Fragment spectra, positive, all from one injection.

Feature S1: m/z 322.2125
[70.0655,45]
[72.0811,454] [C4H10N+]
[112.1121,37] [C7H14N+]
[117.0334,48]
[129.1387,40]
[145.0285,348]
[177.0547,999] [C10H9O3+]
[234.1126,875] [C13H16NO3+ (C4H12N2 lost)]
[251.1390,102] [C13H19N2O3+ (C4H9N lost)]
[305.1855,247] [C17H25N2O3+ (NH3 lost)]
[322.2125,399] [C17H28N3O3+ precursor]
Annotation: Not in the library, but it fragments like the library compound (NCCCCNCCCNC(=O)C=Cc1ccccc1) offset by +46.0055 = +CH2O2. Formula C17H27N3O3, [M+H]+. The scaffold is a hypothesis. Elutes at 7.3 min.

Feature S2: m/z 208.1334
[72.0811,54] [C4H10N+]
[84.0809,82] [C5H10N+]
[105.0699,62] [C8H9+]
[107.0492,231] [C7H7O+]
[121.0649,35]
[129.1022,47]
[149.0598,999] [C9H9O2+ (C3H9N lost)]
[208.1333,559] [C12H18NO2+ precursor]
Annotation: Composition C12H18NO2+; not identified further. (p = 0.99). Elutes at 7.3 min.
Possible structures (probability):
C[N+](C)(C)Cc1ccc(CC(=O)O)cc1 as [M]+ (in silico) (0.10)
Phenylalanine betaine, C[N+](C)(C)C(Cc1ccccc1)C(=O)[O-] as [M]+ (0.05)
other (0.85)

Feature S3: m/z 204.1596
[70.0654,94] [C4H8N+]
[81.0700,175] [C6H9+]
[83.0857,73] [C6H11+]
[84.0809,141] [C5H10N+]
[91.0543,98] [C7H7+]
[105.0699,83] [C8H9+ (C2H13NO3 lost)]
[107.0855,78] [C8H11+ (C2H11NO3 lost)]
[109.1012,313] [C8H13+ (C2H9NO3 lost)]
[133.1012,148] [C10H13+ (H9NO3 lost)]
[142.1591,388] [C9H20N+ (CH2O3 lost)]
[144.1383,99] [C8H18NO+ (C2H4O2 lost)]
[168.1384,413] [C10H18NO+ (2 H2O lost)]
[186.1489,258] [C10H20NO2+ (H2O lost)]
[204.1595,999] [C10H22NO3+ precursor]
Annotation: Composition C10H22NO3+; not identified further. (p = 0.99). Elutes at 7.3 min.

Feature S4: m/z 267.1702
[70.0654,49] [C4H8N+]
[72.0810,774] [C4H10N+]
[74.0602,39]
[84.0444,49] [C4H6NO+]
[84.0809,71] [C5H10N+]
[120.0807,48] [C8H10N+]
[121.0648,148] [C8H9O+]
[137.0597,999] [C8H9O2+]
[179.0705,257] [C10H11O3+ (C4H12N2 lost)]
[203.9115,35]
[215.9116,47]
[233.9223,42]
[250.1436,826] [C14H20NO3+ (NH3 lost)]
[267.1697,613] [C14H23N2O3+ precursor]
Annotation: Ion C14H23N2O3+, likely [M+H]+ of C14H22N2O3; structure open. Likely class: Phenols. (p = 0.98). Elutes at 7.3 min.
Possible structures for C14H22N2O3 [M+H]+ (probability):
COc1cc(CCC(=O)NCCCCN)ccc1O (0.58)
other (0.42)

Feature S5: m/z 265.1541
[70.0654,106]
[72.0811,85] [C4H10N+]
[84.0808,69]
[86.0965,93]
[88.0393,44]
[89.1074,46] [C4H13N2+]
[117.0334,64] [C8H5O+]
[122.0712,45]
[129.1022,35]
[145.0284,430] [C9H5O2+]
[177.0547,999] [C10H9O3+ (C4H12N2 lost)]
[244.1653,42]
[248.1280,72] [C14H18NO3+ (NH3 lost)]
[265.1544,176] [C14H21N2O3+ precursor]
Annotation: Level 3: C14H20N2O3 | [M+H]+ | Feruloylputrescine or isomer | COc1cc(C=CC(=O)NCCCCN)ccc1O. Elutes at 7.4 min.

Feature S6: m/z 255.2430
[72.0810,808] [C4H10N+]
[110.0712,58]
[127.1117,74] [C8H15O+]
[184.1696,999] [C11H22NO+ (C4H9N lost)]
[255.2429,360] [C15H31N2O+ precursor]
Annotation: Composition C15H31N2O+; not identified further. (p = 0.99). Elutes at 7.4 min.
Possible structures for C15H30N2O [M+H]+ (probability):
CCCCCCCC(=O)NCCCN1CCCC1 (in silico) (0.15)
other (0.85)

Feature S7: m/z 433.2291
[70.0654,588] [C4H8N+]
[72.0811,639] [C4H10N+]
[74.0603,655] [C3H8NO+]
[84.0445,358] [C4H6NO+]
[84.0809,414] [C5H10N+]
[86.0965,999] [C5H12N+]
[102.0551,239] [C4H8NO2+]
[173.0923,164] [C7H13N2O3+]
[187.1077,332] [C8H15N2O3+]
[191.1027,563] [C7H15N2O4+]
[197.1288,192] [C10H17N2O2+]
[215.1394,403] [C10H19N2O3+]
[217.0819,204] [C8H13N2O5+]
[397.2084,166] [C18H29N4O6+ (2 H2O lost)]
Annotation: Ion C18H33N4O8+, likely [M+H]+ of C18H32N4O8; structure open. (p = 0.95). Elutes at 7.5 min.

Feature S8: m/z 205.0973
[118.0651,269] [C8H8N+ (C3H5NO2 lost)]
[132.0808,85] [C9H10N+ (C2H3NO2 lost)]
[143.0731,32]
[144.0808,189] [C10H10N+ (CH3NO2 lost)]
[146.0600,999] [C9H8NO+ (C2H5NO lost)]
[159.0918,93] [C10H11N2+ (CH2O2 lost)]
[170.0601,70] [C11H8NO+ (H2O + NH3 lost)]
[188.0706,852] [C11H10NO2+ (NH3 lost)]
Annotation: Level 2: Tryptophan | C11H12N2O2 | [M+H]+ | c12ccccc1[nH]cc2CC(N)C(=O)O Ambiguous: O=C(O)CNCc1c[nH]c2ccccc12 fits too. Elutes at 7.5 min.

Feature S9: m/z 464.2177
[70.0654,126] [C4H8N+]
[86.0965,701] [C5H12N+]
[87.0554,175] [C3H7N2O+]
[104.0528,999] [C4H10NS+]
[133.0608,706] [C4H9N2O3+]
[143.0816,356] [C6H11N2O2+]
[173.1286,115] [C8H17N2O2+]
[191.0849,205]
[201.1234,150] [C9H17N2O3+]
[219.0799,133]
[247.0745,88]
[264.1010,445] [C9H18N3O4S+]
[314.1528,142] [C14H24N3O3S+]
[351.1335,95] [C12H23N4O6S+]
Annotation: Ion C18H34N5O7S+, likely [M+H]+ of C18H33N5O7S; structure open. (p = 0.98). Elutes at 7.5 min.
Possible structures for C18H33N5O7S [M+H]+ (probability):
CCC(C)C(N)C(=O)NC(CO)C(=O)NC(CCSC)C(=O)NC(CC(N)=O)C(=O)O (in silico) (0.13)
other (0.87)

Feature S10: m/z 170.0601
[79.0543,14]
[81.0700,26]
[82.0653,11]
[84.0809,19]
[96.0807,12]
[110.0237,21]
[110.0601,11]
[115.0542,254] [C9H7+ (C2HNO lost)]
[124.0756,41]
[124.1121,12]
[142.0652,230] [C10H8N+ (CO lost)]
[142.0862,13]
[152.0703,27]
[170.0600,999] [C11H8NO+ precursor]
Annotation: Composition C11H8NO+; not identified further. (p = 1.00). Elutes at 7.5 min.

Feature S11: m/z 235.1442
[72.0810,94]
[89.1073,73] [C4H13N2+]
[119.0491,103] [C8H7O+]
[147.0440,999] [C9H7O2+ (C4H12N2 lost)]
[218.1177,145] [C13H16NO2+ (NH3 lost)]
[235.1440,129] [C13H19N2O2+ precursor]
Annotation: C13H18N2O2, [M+H]+: Coumaroyl putrescin or an isomer (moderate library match). NCCCCNC(=O)C=Cc1ccc(O)cc1. Elutes at 7.5 min.

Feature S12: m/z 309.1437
[84.0809,287] [C5H10N+]
[86.0965,45]
[129.1023,32] [C6H13N2O+]
[130.0862,225] [C6H12NO2+]
[135.0440,98] [C8H7O2+]
[145.0284,120] [C9H5O2+]
[147.0440,39]
[147.1128,391] [C6H15N2O2+]
[163.0390,999] [C9H7O3+]
[309.1439,72] [C15H21N2O5+ precursor]
Annotation: Level 3: C15H20N2O5 | [M+H]+ | Caffeoyl lysine or isomer | NC(CCCCNC(=O)C=Cc1ccc(O)c(O)c1)C(=O)O. Elutes at 7.6 min.

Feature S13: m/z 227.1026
[70.0654,431] [C4H8N+ pyrrolinium (proline/pyrrolidine immonium)]
[84.0445,699] [C4H6NO+ (piece *C1CCC(=O)N1)]
[86.0965,255]
[116.0706,999] [C5H10NO2+]
[181.0971,145] [C9H13N2O2+ (CH2O2 lost)]
[209.0922,94] [C10H13N2O3+ (H2O lost)]
[227.1028,250] [C10H15N2O4+ precursor]
Annotation: [M+H]+, C10H14N2O4, O=C1CCC(C(=O)N2CCCC2C(=O)O)N1, PyroGlu-Pro [level 2]. Elutes at 7.6 min.

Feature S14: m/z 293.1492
[84.0808,93] [C5H10N+]
[91.0542,32]
[119.0491,138] [C8H7O+]
[130.0862,77] [C6H12NO2+]
[147.0439,999] [C9H7O2+]
[147.1126,112] [C6H15N2O2+]
[293.1487,62] [C15H21N2O4+ precursor]
Annotation: Ion C15H21N2O4+, likely [M+H]+ of C15H20N2O4; structure open. (p = 1.00). Elutes at 7.6 min.
Possible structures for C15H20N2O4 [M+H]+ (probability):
NC(CCCCNC(=O)C=Cc1ccc(O)cc1)C(=O)O (in silico) (0.25)
other (0.75)

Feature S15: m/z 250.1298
[136.0617,999] [C5H6N5+]
[177.0770,148] [C8H9N4O+ (C3H7NO lost)]
[206.1035,142] [C9H12N5O+ (C2H4O lost)]
[250.1295,621] [C11H16N5O2+ precursor]
Annotation: Ion C11H16N5O2+, likely [M+H]+ of C11H15N5O2; structure open. (p = 0.95). Elutes at 7.6 min.

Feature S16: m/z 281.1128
[88.0393,290] [C3H6NO2+]
[91.0542,127] [C7H7+ benzyl/tropylium]
[103.0542,54] [C8H7+]
[120.0807,999] [C8H10N+ phenylalanine immonium]
[130.0651,60] [C9H8N+]
[131.0491,51] [C9H7O+]
[166.0863,468] [C9H12NO2+]
[172.0756,64] [C11H10NO+]
[175.0866,219] [C10H11N2O+]
[200.0705,223] [C12H10NO2+ (CH7NO3 lost)]
[221.0923,107] [C11H13N2O3+ (piece *C(N)C(O)=NC(Cc1ccccc1)C(=O)O)]
[235.1077,193] [C12H15N2O3+ (CH2O2 lost)]
[246.0759,123] [C13H12NO4+ (H2O + NH3 lost)]
[281.1125,57] [C13H17N2O5+ precursor]
Annotation: Putatively Asp-Phe (C13H16N2O5, [M+H]+): NC(CC(=O)O)C(O)=NC(Cc1ccccc1)C(=O)O. Elutes at 7.6 min.

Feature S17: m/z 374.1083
[70.0655,37]
[73.0286,37]
[84.0809,63] [C5H10N+]
[85.0285,89] [C4H5O2+]
[86.0965,88] [C5H12N+]
[95.0127,41] [C5H3O2+]
[106.0287,198] [C6H4NO+]
[113.0232,41] [C5H5O3+]
[124.0393,881] [C6H6NO2+]
[129.1022,77]
[141.0182,130] [C6H5O4+]
[180.0656,205] [C9H10NO3+]
[198.0761,999] [C9H12NO4+]
[374.1080,62] [C15H20NO10+ precursor]
Annotation: Composition C15H20NO10+; not identified further. (p = 1.00). Elutes at 7.6 min.

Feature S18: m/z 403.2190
[70.0654,40]
[72.0810,999] [C4H10N+]
[84.0809,37]
[86.0965,481] [C5H12N+]
[143.1179,388] [C7H15N2O+]
[157.1336,39]
[171.1129,204] [C8H15N2O2+]
[225.1600,67] [C12H21N2O2+]
[233.1132,251] [C9H17N2O5+]
[270.1809,62] [C13H24N3O3+]
Annotation: Ion C17H31N4O7+, likely [M+H]+ of C17H30N4O7; structure open. (p = 1.00). Elutes at 7.7 min.
Possible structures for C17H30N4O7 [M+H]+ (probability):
CC(C)CC(NC(=O)CN)C(=O)NC(C(=O)NC(CC(=O)O)C(=O)O)C(C)C (in silico) (0.07)
CCC(C)C(NC(=O)CN)C(=O)NC(C(=O)NC(CC(=O)O)C(=O)O)C(C)C (in silico) (0.04)
other (0.89)

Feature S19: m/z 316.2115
[70.0655,33]
[81.0700,100] [C6H9+]
[84.0809,142] [C5H10N+]
[86.0965,78] [C5H12N+]
[102.0914,999] [C5H12NO+]
[115.0390,51] [C5H7O3+]
[116.0706,50] [C5H10NO2+]
[123.1169,197] [C9H15+]
[128.1070,45] [C7H14NO+]
[316.2116,438] [C16H30NO5+ precursor]
Annotation: Ion C16H30NO5+, likely [M+H]+ of C16H29NO5; structure open. (p = 0.96). Elutes at 7.7 min.
Possible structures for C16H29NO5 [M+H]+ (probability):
COC(=O)CCC(=O)OCCN1C(C)(C)CC(O)CC1(C)C (0.10)
CC1(C)CC(OC(=O)CCCC(=O)O)CC(C)(C)N1CCO (in silico) (0.04)
COC(=O)CCC(=O)OC1CC(C)(C)N(CCO)C(C)(C)C1 (in silico) (0.04)
other (0.82)

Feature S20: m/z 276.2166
[81.0700,227] [C6H9+]
[84.0809,138] [C5H10N+]
[93.0700,88] [C7H9+]
[95.0855,255] [C7H11+]
[109.1013,89] [C8H13+]
[129.1022,195]
[188.0706,265]
[196.2059,234] [C13H26N+ (CH4O4 lost)]
[198.1855,150] [C12H24NO+ (C2H6O3 lost)]
[205.0971,117]
[222.1855,158] [C14H24NO+ (3 H2O lost)]
[240.1959,166] [C14H26NO2+ (2 H2O lost)]
[258.2062,999] [C14H28NO3+ (H2O lost)]
[276.2167,784] [C14H30NO4+ precursor]
Annotation: Ion C14H30NO4+, likely [M+H]+ of C14H29NO4; structure open. (p = 0.98). Elutes at 7.7 min.

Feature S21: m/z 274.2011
[79.0544,73] [C6H7+]
[81.0700,77] [C6H9+]
[95.0491,35]
[95.0855,63] [C7H11+]
[97.0648,35]
[97.1012,81] [C7H13+]
[107.0855,68] [C8H11+]
[125.0961,47] [C8H13O+]
[142.1227,126] [C8H16NO+]
[147.0440,55]
[212.2010,999] [C13H26NO+ (CH2O3 lost)]
[238.1801,56] [C14H24NO2+ (2 H2O lost)]
[256.1906,149] [C14H26NO3+ (H2O lost)]
[274.2010,497] [C14H28NO4+ precursor]
Annotation: Ion C14H28NO4+, likely [M+H]+ of C14H27NO4; structure open. (p = 0.83). Elutes at 7.7 min.
Possible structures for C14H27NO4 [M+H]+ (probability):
CC1NC(CCCCCC(O)CC(=O)O)CCC1O (in silico) (0.15)
other (0.85)

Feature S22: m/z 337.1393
[70.0654,31]
[84.0809,764] [C5H10N+]
[129.1022,36]
[130.0863,239] [C6H12NO2+]
[135.0440,251] [C8H7O2+]
[145.0284,62] [C9H5O2+]
[146.0600,38]
[147.1128,232] [C6H15N2O2+]
[163.0390,999] [C9H7O3+]
[188.0707,38]
[191.0338,176] [C10H7O4+]
[274.1071,168] [C15H16NO4+ (CH5NO2 lost)]
[319.1286,59] [C16H19N2O5+ (H2O lost)]
[337.1390,238] [C16H21N2O6+ precursor]
Annotation: Ion C16H21N2O6+, likely [M+H]+ of C16H20N2O6; structure open. (p = 0.97). Elutes at 7.7 min.
Possible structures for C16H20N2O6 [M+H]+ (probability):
NCCCCC(NC(=O)C(=O)C=Cc1ccc(O)c(O)c1)C(=O)O (in silico) (0.14)
other (0.86)

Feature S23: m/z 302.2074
[72.0811,935] [C4H10N+]
[84.0809,31]
[86.0965,268] [C5H12N+]
[132.1019,72] [C6H14NO2+]
[143.1179,999] [C7H15N2O+]
[157.1336,91] [C8H17N2O+]
[171.1128,353] [C8H15N2O2+]
[185.1283,31]
Annotation: Ion C14H28N3O4+, likely [M+H]+ of C14H27N3O4; structure open. (p = 1.00). Elutes at 7.7 min.
Possible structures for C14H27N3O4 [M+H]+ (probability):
Ala-Val-Ile, CCC(C)C(NC(=O)C(NC(=O)C(C)N)C(C)C)C(=O)O (0.18)
Ala-Val-Leu, CC(C)CC(NC(=O)C(NC(=O)C(C)N)C(C)C)C(=O)O (0.12)
other (0.70)

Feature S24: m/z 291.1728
[84.0809,654] [C5H10N+]
[132.0841,999] [C6H14NS+]
[147.0440,94] [C9H7O2+]
[204.1020,75]
[274.1435,37]
[291.1729,173] [C13H27N2O3S+ precursor]
Annotation: Ion C13H27N2O3S+, likely [M+H]+ of C13H26N2O3S; structure open. (p = 0.99). Elutes at 7.8 min.

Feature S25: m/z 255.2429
[72.0811,837] [C4H10N+]
[84.0809,74] [C5H10N+]
[127.1118,75] [C8H15O+]
[149.0709,40]
[167.0813,52]
[184.1696,999] [C11H22NO+ (C4H9N lost)]
[214.0710,42]
[237.1599,145]
[255.2428,400] [C15H31N2O+ precursor]
Annotation: Composition C15H31N2O+; not identified further. (p = 0.99). Elutes at 7.8 min.
Possible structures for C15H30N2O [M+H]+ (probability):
CCCCCCCC(=O)NCCCN1CCCC1 (in silico) (0.15)
other (0.85)

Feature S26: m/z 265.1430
[105.0699,557] [C8H9+]
[119.0855,888] [C9H11+]
[135.0803,988] [C9H11O+]
[147.0804,508] [C10H11O+]
[159.0804,463] [C11H11O+]
[159.1168,530] [C12H15+]
[161.0961,529] [C11H13O+]
[175.0754,999] [C11H11O2+ (C4H10O2 lost)]
[175.1115,519] [C12H15O+ (C3H6O3 lost)]
[187.1118,537] [C13H15O+ (C2H6O3 lost)]
[201.1273,472] [C14H17O+ (CH2O2 + H2O lost)]
[203.1066,558] [C13H15O2+ (C2H6O2 lost)]
[247.1326,516] [C15H19O3+ (H2O lost)]
[265.1429,744] [C15H21O4+ precursor]
Annotation: Composition C15H21O4+; not identified further. (p = 1.00). Elutes at 7.9 min.

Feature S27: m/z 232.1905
[81.0700,174] [C6H9+]
[83.0856,86] [C6H11+]
[93.0698,36] [C7H9+]
[95.0855,227] [C7H11+]
[97.1012,47] [C7H13+]
[119.0855,44] [C9H11+]
[133.1010,29] [C10H13+ (C2H13NO3 lost)]
[137.1324,42] [C10H17+ (C2H9NO3 lost)]
[161.1324,52] [C12H17+ (H9NO3 lost)]
[170.1903,336] [C11H24N+ (CH2O3 lost)]
[172.1695,54] [C10H22NO+ (C2H4O2 lost)]
[196.1695,385] [C12H22NO+ (2 H2O lost)]
[214.1801,182] [C12H24NO2+ (H2O lost)]
[232.1907,999] [C12H26NO3+ precursor]
Annotation: Composition C12H26NO3+; not identified further. (p = 1.00). Elutes at 7.9 min.

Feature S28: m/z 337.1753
[72.0811,46] [C4H10N+]
[84.0809,240] [C5H10N+]
[98.0964,38]
[117.0335,90] [C8H5O+]
[130.0863,256] [C6H12NO2+]
[145.0284,513] [C9H5O2+]
[149.0598,39]
[161.1285,613] [C7H17N2O2+]
[163.0388,30]
[177.0546,999] [C10H9O3+]
[337.1758,158] [C17H25N2O5+ precursor]
Annotation: Ion C17H25N2O5+, likely [M+H]+ of C17H24N2O5; structure open. (p = 0.93). Elutes at 7.9 min.
Possible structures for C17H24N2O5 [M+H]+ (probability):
CNC(CCCCNC(=O)C=Cc1ccc(O)c(OC)c1)C(=O)O (in silico) (0.09)
CNCCCCC(NC(=O)C=Cc1ccc(O)c(OC)c1)C(=O)O (in silico) (0.06)
other (0.85)

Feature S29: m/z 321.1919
[72.0810,63] [C4H10N+]
[81.0701,53] [C6H9+]
[84.0808,74] [C5H10N+]
[123.1167,61] [C9H15+]
[128.1181,167] [C6H14N3+]
[129.1021,65] [C6H13N2O+]
[145.0284,322] [C9H5O2+]
[177.0546,999] [C10H9O3+]
[202.1074,63]
[247.1435,105] [C14H19N2O2+ (C2H6N2O lost)]
[248.1277,102] [C14H18NO3+ (C2H7N3 lost)]
[265.1541,58] [C14H21N2O3+ (C2H4N2 lost)]
[304.1653,75] [C16H22N3O3+ (NH3 lost)]
[321.1916,626] [C16H25N4O3+ precursor]
Annotation: Ion C16H25N4O3+, likely [M+H]+ of C16H24N4O3; structure open. (p = 0.94). Elutes at 7.9 min.
Possible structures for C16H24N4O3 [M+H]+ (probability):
CN=C(N)NCCCCNC(=O)C=Cc1ccc(O)c(OC)c1 (in silico) (0.20)
other (0.80)

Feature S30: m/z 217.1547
[71.0858,157] [C5H11+]
[84.0445,533] [C4H6NO+]
[88.1121,999] [C5H14N+]
[102.0550,33]
[130.0499,199] [C5H8NO3+ (C5H13N lost)]
[171.1492,155] [C9H19N2O+ (CH2O2 lost)]
[200.1281,796] [C10H18NO3+ (NH3 lost)]
[217.1548,160] [C10H21N2O3+ precursor]
Annotation: Ion C10H21N2O3+, likely [M+H]+ of C10H20N2O3; structure open. Likely class: Carboxylic acids and derivatives. (p = 1.00). Elutes at 7.9 min.
Possible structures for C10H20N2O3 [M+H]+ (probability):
2-amino-5-oxo-5-(pentylamino)pentanoic acid, CCCCCNC(=O)CCC(N)C(=O)O (0.17)
CC(C)CCNC(=O)CCC(N)C(=O)O (in silico) (0.08)
2-amino-5-(2-methylbutylamino)-5-oxopentanoic acid, CCC(C)CNC(=O)CCC(N)C(=O)O (in silico) (0.05)
other (0.70)

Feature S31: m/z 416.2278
[81.0700,188] [C6H9+]
[84.0809,176] [C5H10N+]
[86.0965,82] [C5H12N+]
[99.0441,117] [C5H7O2+]
[102.0913,124] [C5H12NO+]
[115.0389,113] [C5H7O3+]
[122.0600,70] [C7H8NO+]
[123.1168,314] [C9H15+]
[145.0495,454] [C6H9O4+]
[159.0653,88] [C7H11O4+]
[202.1073,999] [C9H16NO4+]
[216.1232,217] [C10H18NO4+]
[254.1383,56] [C13H20NO4+]
[416.2276,540] [C20H34NO8+ precursor]
Annotation: Ion C20H34NO8+, likely [M+H]+ of C20H33NO8; structure open. (p = 0.91). Elutes at 7.9 min.

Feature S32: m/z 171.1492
[71.0858,144] [C5H11+]
[72.0447,40] [C3H6NO+ (C6H13N lost)]
[72.0811,211] [C4H10N+ (C5H9NO lost)]
[84.0445,999] [C4H6NO+ (C5H13N lost)]
[84.0809,68] [C5H10N+ (C4H9NO lost)]
[86.0965,50] [C5H12N+ (C4H7NO lost)]
[88.1121,889] [C5H14N+ (C4H5NO lost)]
[89.0710,46] [C3H9N2O+ (C6H10 lost)]
[98.0600,55] [C5H8NO+ (C4H11N lost)]
[107.0855,35]
[148.1408,49]
[148.9771,46]
[162.1564,47]
[171.1490,120] [C9H19N2O+ precursor]
Annotation: Composition C9H19N2O+; not identified further. Possibly formed in the source. (p = 0.99). Elutes at 7.9 min.

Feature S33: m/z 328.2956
[70.0654,296] [C4H8N+]
[72.0810,197] [C4H10N+]
[84.0809,485] [C5H10N+]
[112.1120,542] [C7H14N+]
[127.1117,122] [C8H15O+]
[128.1069,80] [C7H14NO+]
[129.1385,104] [C7H17N2+]
[198.1852,449] [C12H24NO+]
[241.2273,298] [C14H29N2O+ (C4H9NO lost)]
[254.2113,140] [C15H28NO2+ (C3H10N2 lost)]
[255.2428,427] [C15H31N2O+ (C3H7NO lost)]
[272.2693,616] [C15H34N3O+ (C3H4O lost)]
[310.2844,235] [C18H36N3O+ (H2O lost)]
[328.2955,999] [C18H38N3O2+ precursor]
Annotation: Tentative composition C18H38N3O2+. (p = 0.87). Elutes at 8.0 min.

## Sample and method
Organism: Solanum lycopersicum
Mass spectrometer: Q Exactive
Study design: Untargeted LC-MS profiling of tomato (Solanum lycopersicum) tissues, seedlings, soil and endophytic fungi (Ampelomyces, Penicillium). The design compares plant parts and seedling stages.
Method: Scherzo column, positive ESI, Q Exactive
Material: Leaves
Extract: methanol-water (1:1)
Project: Tomato Endophyte Positive Mode
Repository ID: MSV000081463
